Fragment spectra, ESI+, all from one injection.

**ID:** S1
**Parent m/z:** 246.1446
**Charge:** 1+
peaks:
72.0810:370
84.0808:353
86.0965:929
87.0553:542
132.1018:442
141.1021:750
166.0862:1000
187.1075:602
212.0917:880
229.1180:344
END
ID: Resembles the [M+H]+ spectrum of aspartylleucine (CC(C)CC(NC(=O)C(N)CC(=O)O)C(=O)O, m/z 247.1288); the precursor differs by +HN -O. So [M+H]+ of C10H19N3O4. The scaffold is a hypothesis. RT 0.5 min.
Assigned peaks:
  72.0810: C4H10N+
  84.0808: C5H10N+
  86.0965: C5H12N+
  87.0553: C3H7N2O+
  132.1018: C6H14NO2+
  141.1021: C7H13N2O+
  166.0862: C9H12NO2+ loss of CH8N2O2
  187.1075: C8H15N2O3+ loss of C2H5NO
  229.1180: C10H17N2O4+ loss of NH3

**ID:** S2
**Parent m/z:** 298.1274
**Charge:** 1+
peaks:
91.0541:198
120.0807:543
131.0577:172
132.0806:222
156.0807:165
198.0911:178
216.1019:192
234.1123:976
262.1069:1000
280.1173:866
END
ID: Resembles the [M+H]+ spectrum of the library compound (O=CC(NC(Cc1ccccc1)C(=O)O)C(O)C(O)C(O)CO, m/z 328.1391); the precursor differs by -CH2O. So [M+H]+ of C14H19NO6. The formula is firmer than the structure. RT 0.5 min.
Assigned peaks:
  91.0541: C7H7+
  120.0807: C8H10N+
  132.0806: C9H10N+
  156.0807: C11H10N+
  198.0911: C13H12NO+
  216.1019: C13H14NO2+ loss of CH6O4
  234.1123: C13H16NO3+ loss of CH2O2 + H2O
  262.1069: C14H16NO4+ loss of 2 H2O
  280.1173: C14H18NO5+ loss of H2O

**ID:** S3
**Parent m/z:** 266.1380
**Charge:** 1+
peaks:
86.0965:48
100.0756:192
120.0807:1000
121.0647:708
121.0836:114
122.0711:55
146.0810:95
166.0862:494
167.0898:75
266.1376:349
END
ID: The ion is C14H20NO4+. Likely class: Carboxylic acids and derivatives. RT 0.5 min.
Assigned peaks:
  86.0965: C5H12N+
  100.0756: C5H10NO+
  120.0807: C8H10N+
  121.0647: C8H9O+
  146.0810: C6H12NO3+
  166.0862: C9H12NO2+
  266.1376: precursor

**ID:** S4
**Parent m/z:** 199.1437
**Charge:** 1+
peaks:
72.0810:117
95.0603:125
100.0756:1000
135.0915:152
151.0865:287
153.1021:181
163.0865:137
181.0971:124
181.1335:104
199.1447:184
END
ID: The ion is C10H19N2O2+. RT 0.5 min.
Assigned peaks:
  72.0810: C4H10N+
  95.0603: C5H7N2+
  100.0756: C5H10NO+ loss of C5H9NO
  135.0915: C8H11N2+ loss of C2H8O2
  151.0865: C8H11N2O+ loss of C2H8O
  153.1021: C8H13N2O+ loss of C2H6O
  181.1335: C10H17N2O+ loss of H2O
  199.1447: precursor

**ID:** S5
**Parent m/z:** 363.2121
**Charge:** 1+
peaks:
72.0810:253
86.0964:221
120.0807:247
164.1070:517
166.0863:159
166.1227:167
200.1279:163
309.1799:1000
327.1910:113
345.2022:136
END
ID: C16H31N2O7+; most likely C16H30N2O7 as [M+H]+. No structure assigned. RT 0.5 min.
Assigned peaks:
  72.0810: C4H10N+
  86.0964: C5H12N+
  120.0807: C8H10N+
  164.1070: C10H14NO+
  166.0863: C9H12NO2+
  166.1227: C10H16NO+
  200.1279: C10H18NO3+
  309.1799: C16H25N2O4+ loss of 3 H2O
  327.1910: C16H27N2O5+ loss of 2 H2O
  345.2022: C16H29N2O6+ loss of H2O
Possible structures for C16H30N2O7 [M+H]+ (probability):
  CC(C)C(NC(=O)C(NCC1(O)OCCC(O)C1O)C(C)C)C(=O)O (in silico), p=0.11
  CC(C)C(NC(=O)C(NCC(=O)C(O)C(O)C(C)O)C(C)C)C(=O)O (in silico), p=0.03
  none of these, p=0.86

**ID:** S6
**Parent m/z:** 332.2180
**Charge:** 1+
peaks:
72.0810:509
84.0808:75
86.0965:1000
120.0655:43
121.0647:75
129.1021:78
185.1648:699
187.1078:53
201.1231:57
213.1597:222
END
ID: C15H30N3O5+; most likely C15H29N3O5 as [M+H]+. No structure assigned. RT 0.5 min.
Assigned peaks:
  72.0810: C4H10N+
  84.0808: C5H10N+
  86.0965: C5H12N+
  120.0655: C4H10NO3+
  121.0647: C8H9O+
  129.1021: C6H13N2O+
  185.1648: C10H21N2O+
  187.1078: C8H15N2O3+
  201.1231: C9H17N2O3+
  213.1597: C11H21N2O2+
Possible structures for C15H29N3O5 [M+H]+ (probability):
  Leu-Val-Thr, CC(C)CC(N)C(=O)NC(C(=O)NC(C(=O)O)C(C)O)C(C)C, p=0.09
  Ile-Val-Thr, CCC(C)C(N)C(=O)NC(C(=O)NC(C(=O)O)C(C)O)C(C)C, p=0.03
  none of these, p=0.88

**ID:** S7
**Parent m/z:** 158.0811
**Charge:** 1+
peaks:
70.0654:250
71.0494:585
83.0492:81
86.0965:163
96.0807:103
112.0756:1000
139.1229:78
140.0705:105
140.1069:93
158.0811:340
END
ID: C7H12NO3+; most likely C7H11NO3 as [M+H]+. No structure assigned. RT 0.5 min.
Assigned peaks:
  70.0654: C4H8N+ loss of C3H4O3
  71.0494: C4H7O+ loss of C3H5NO2
  83.0492: C5H7O+ loss of C2H5NO2
  86.0965: C5H12N+ loss of C2O3
  96.0807: C6H10N+ loss of CH2O3
  112.0756: C6H10NO+ loss of CH2O2
  140.0705: C7H10NO2+ loss of H2O
  158.0811: precursor

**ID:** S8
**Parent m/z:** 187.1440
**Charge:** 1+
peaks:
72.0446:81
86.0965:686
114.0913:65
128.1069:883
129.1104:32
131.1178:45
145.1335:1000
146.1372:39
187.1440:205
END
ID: Putatively N-(5-acetamidopentyl)acetamide (C9H18N2O2, [M+H]+): CC(=O)NCCCCCNC(C)=O. Compound class: Organic acids and derivatives / Carboxylic acids and derivatives. RT 0.6 min.
Assigned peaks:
  72.0446: C3H6NO+
  86.0965: C5H12N+
  114.0913: C6H12NO+ (*CCCCNC(C)=O)
  128.1069: C7H14NO+ (*CCCCCNC(C)=O)
  131.1178: C6H15N2O+ loss of C3H4O
  145.1335: C7H17N2O+ loss of C2H2O
  187.1440: precursor

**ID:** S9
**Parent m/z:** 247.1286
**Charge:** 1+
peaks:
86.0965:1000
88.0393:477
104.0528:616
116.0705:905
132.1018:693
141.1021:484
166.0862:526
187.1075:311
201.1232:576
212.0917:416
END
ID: The ion is C10H19N2O5+. Likely class: Carboxylic acids and derivatives. RT 0.6 min.
Assigned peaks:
  86.0965: C5H12N+
  88.0393: C3H6NO2+
  116.0705: C5H10NO2+
  132.1018: C6H14NO2+
  141.1021: C7H13N2O+
  166.0862: C9H12NO2+ loss of CH7NO3
  187.1075: C8H15N2O3+ loss of C2H4O2
  201.1232: C9H17N2O3+ loss of CH2O2
  212.0917: C10H14NO4+ loss of H2O + NH3

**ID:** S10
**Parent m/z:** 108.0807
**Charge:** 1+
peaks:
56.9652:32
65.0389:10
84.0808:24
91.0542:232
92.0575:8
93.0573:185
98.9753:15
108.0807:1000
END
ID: C7H10N+; most likely C7H9N as [M+H]+. No structure assigned. Likely class: Benzene and substituted derivatives. RT 0.6 min.
Assigned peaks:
  65.0389: C5H5+ loss of C2H5N
  91.0542: C7H7+ loss of NH3
  93.0573: C6H7N+•
  108.0807: precursor
Possible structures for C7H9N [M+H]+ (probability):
  4-Methylaniline, Cc1ccc(N)cc1, p=0.19
  o-Toluidine, Cc1ccccc1N, p=0.15
  none of these, p=0.66

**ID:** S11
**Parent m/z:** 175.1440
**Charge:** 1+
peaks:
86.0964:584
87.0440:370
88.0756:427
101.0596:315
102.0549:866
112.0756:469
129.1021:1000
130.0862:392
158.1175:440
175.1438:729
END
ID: C8H19N2O2+; most likely C8H18N2O2 as [M+H]+. No structure assigned. RT 0.6 min.
Assigned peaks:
  86.0964: C5H12N+ loss of C3H7NO2
  87.0440: C4H7O2+ loss of C4H12N2
  88.0756: C4H10NO+ loss of C4H9NO
  101.0596: C5H9O2+ loss of C3H10N2
  102.0549: C4H8NO2+ loss of C4H11N
  112.0756: C6H10NO+ loss of C2H9NO
  129.1021: C6H13N2O+ loss of C2H6O
  130.0862: C6H12NO2+ loss of C2H7N
  158.1175: C8H16NO2+ loss of NH3
  175.1438: precursor
Possible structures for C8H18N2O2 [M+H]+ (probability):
  ethyl N-(5-aminopentyl)carbamate, CCOC(=O)NCCCCCN, p=0.13
  CC(O)C(=O)NCCCCCN (in silico), p=0.07
  none of these, p=0.80

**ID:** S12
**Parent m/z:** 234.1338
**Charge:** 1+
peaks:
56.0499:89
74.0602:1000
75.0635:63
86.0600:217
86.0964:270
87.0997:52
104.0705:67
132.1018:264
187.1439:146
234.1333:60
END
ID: C10H20NO5+; most likely C10H19NO5 as [M+H]+. No structure assigned. Likely class: Carboxylic acids and derivatives. RT 0.6 min.
Assigned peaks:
  56.0499: C3H6N+
  74.0602: C3H8NO+
  86.0600: C4H8NO+
  86.0964: C5H12N+
  104.0705: C4H10NO2+
  132.1018: C6H14NO2+
  234.1333: precursor

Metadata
Organism: Homo sapiens
Instrument: Q Exactive
Study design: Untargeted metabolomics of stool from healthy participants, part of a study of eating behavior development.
This injection: clinical group: healthy; material: stool; method: C18 RP-UHPLC, Q Exactive, positive mode; extract: ethanol-water (9:1)
Dataset: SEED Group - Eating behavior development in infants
Keywords: Metabolomics
Repository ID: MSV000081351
